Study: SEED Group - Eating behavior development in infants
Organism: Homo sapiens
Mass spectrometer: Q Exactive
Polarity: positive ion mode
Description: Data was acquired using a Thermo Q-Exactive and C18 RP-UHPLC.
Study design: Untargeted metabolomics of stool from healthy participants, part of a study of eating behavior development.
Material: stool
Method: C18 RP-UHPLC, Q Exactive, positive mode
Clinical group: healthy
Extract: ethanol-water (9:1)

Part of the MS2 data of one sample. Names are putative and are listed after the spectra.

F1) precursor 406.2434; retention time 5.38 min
mz 67.0546 intensity 6 "C5H7+"
mz 69.0702 intensity 4 "C5H9+"
mz 79.0544 intensity 11 "C6H7+"
mz 81.0700 intensity 16 "C6H9+"
mz 83.0856 intensity 6 "C6H11+"
mz 85.0649 intensity 7 "C5H9O+"
mz 93.0699 intensity 36 "C7H9+"
mz 95.0855 intensity 5 "C7H11+"
mz 107.0855 intensity 39 "C8H11+"
mz 121.1012 intensity 23 "C9H13+"
mz 149.1326 intensity 100 "C11H17+"
mz 150.1359 intensity 6
mz 209.1538 intensity 7 "C13H21O2+"
mz 269.1745 intensity 12 "C15H25O4+"
mz 329.1957 intensity 5 "C17H29O6+ loss of C2H7NO2"
F2) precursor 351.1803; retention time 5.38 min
mz 69.0702 intensity 4 "C5H9+"
mz 81.0701 intensity 5 "C6H9+"
mz 89.0597 intensity 10 "C4H9O2+"
mz 93.0698 intensity 5 "C7H9+"
mz 97.1012 intensity 4 "C7H13+"
mz 109.1012 intensity 5 "C8H13+"
mz 151.0754 intensity 7 "C9H11O2+"
mz 169.0858 intensity 6 "C9H13O3+"
mz 181.0861 intensity 6 "C10H13O3+"
mz 197.0808 intensity 100 "C10H13O4+"
mz 198.0844 intensity 7
mz 209.0801 intensity 4 "C11H13O4+"
mz 231.1019 intensity 5 "C14H15O3+"
mz 235.0966 intensity 22 "C13H15O4+"
mz 241.1217 intensity 5 "C16H17O2+"
mz 273.1490 intensity 5 "C17H21O3+ loss of C2H6O3"
mz 315.1588 intensity 8 "C19H23O4+ loss of 2 H2O"
mz 333.1695 intensity 19 "C19H25O5+ loss of H2O"
F3) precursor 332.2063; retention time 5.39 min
mz 55.0547 intensity 6 "C4H7+"
mz 67.0546 intensity 12 "C5H7+"
mz 69.0701 intensity 10 "C5H9+"
mz 79.0544 intensity 35 "C6H7+"
mz 81.0700 intensity 26 "C6H9+"
mz 83.0495 intensity 6 "C5H7O+"
mz 85.0285 intensity 12 "C4H5O2+"
mz 85.1013 intensity 7 "C6H13+"
mz 91.0540 intensity 6 "C7H7+"
mz 93.0699 intensity 78 "C7H9+"
mz 95.0856 intensity 23 "C7H11+"
mz 107.0856 intensity 65 "C8H11+"
mz 109.1011 intensity 11 "C8H13+"
mz 113.0961 intensity 15 "C7H13O+"
mz 121.1013 intensity 9 "C9H13+"
mz 133.1013 intensity 9
mz 135.1169 intensity 100 "C10H15+"
mz 136.1205 intensity 6
mz 149.0597 intensity 6 "C9H9O2+"
mz 149.1325 intensity 9 "C11H17+"
mz 153.1274 intensity 37 "C10H17O+"
mz 159.1170 intensity 7 "C12H15+"
mz 177.1274 intensity 15 "C12H17O+"
mz 195.1380 intensity 32 "C12H19O2+"
mz 213.1486 intensity 31 "C12H21O3+"
mz 255.1590 intensity 14 "C14H23O4+ loss of C2H7NO2"
mz 272.2582 intensity 17
mz 279.2315 intensity 13
F4) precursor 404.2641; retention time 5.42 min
mz 67.0545 intensity 5 "C5H7+"
mz 79.0544 intensity 4 "C6H7+"
mz 81.0700 intensity 18 "C6H9+"
mz 91.0542 intensity 4 "C7H7+"
mz 93.0699 intensity 15 "C7H9+"
mz 95.0855 intensity 26 "C7H11+"
mz 105.0699 intensity 12 "C8H9+"
mz 107.0855 intensity 23 "C8H11+"
mz 109.1012 intensity 27 "C8H13+"
mz 111.0804 intensity 5 "C7H11O+"
mz 119.0856 intensity 14 "C9H11+"
mz 121.1012 intensity 13 "C9H13+"
mz 123.1167 intensity 5 "C9H15+"
mz 125.0961 intensity 5 "C8H13O+"
mz 133.1012 intensity 41
mz 135.1167 intensity 5 "C10H15+"
mz 147.1168 intensity 23 "C11H15+"
mz 149.1325 intensity 37 "C11H17+"
mz 161.1325 intensity 11 "C12H17+"
mz 165.1274 intensity 5 "C11H17O+"
mz 189.1638 intensity 100 "C14H21+"
mz 190.1670 intensity 7
mz 207.1744 intensity 18 "C14H23O+"
mz 267.1951 intensity 32 "C16H27O3+"
mz 327.2165 intensity 6 "C18H31O5+ loss of C2H7NO2"
F5) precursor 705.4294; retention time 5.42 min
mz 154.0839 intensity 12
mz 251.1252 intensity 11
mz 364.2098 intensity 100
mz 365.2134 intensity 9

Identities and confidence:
F1 (406.2434): C19H36NO8+; most likely C19H32O8 as [M+NH4]+. No structure assigned. Likely class: Carboxylic acids and derivatives. Confidence 1.00.
F2 (351.1803): Composition C19H27O6+; not identified further.
F3 (332.2063): C16H30NO6+; most likely C16H26O6 as [M+NH4]+. No structure assigned. Confidence 0.95.
F4 (404.2641): C20H38NO7+; most likely C20H34O7 as [M+NH4]+. No structure assigned. Confidence 0.99.
F5 (705.4294): No annotation.
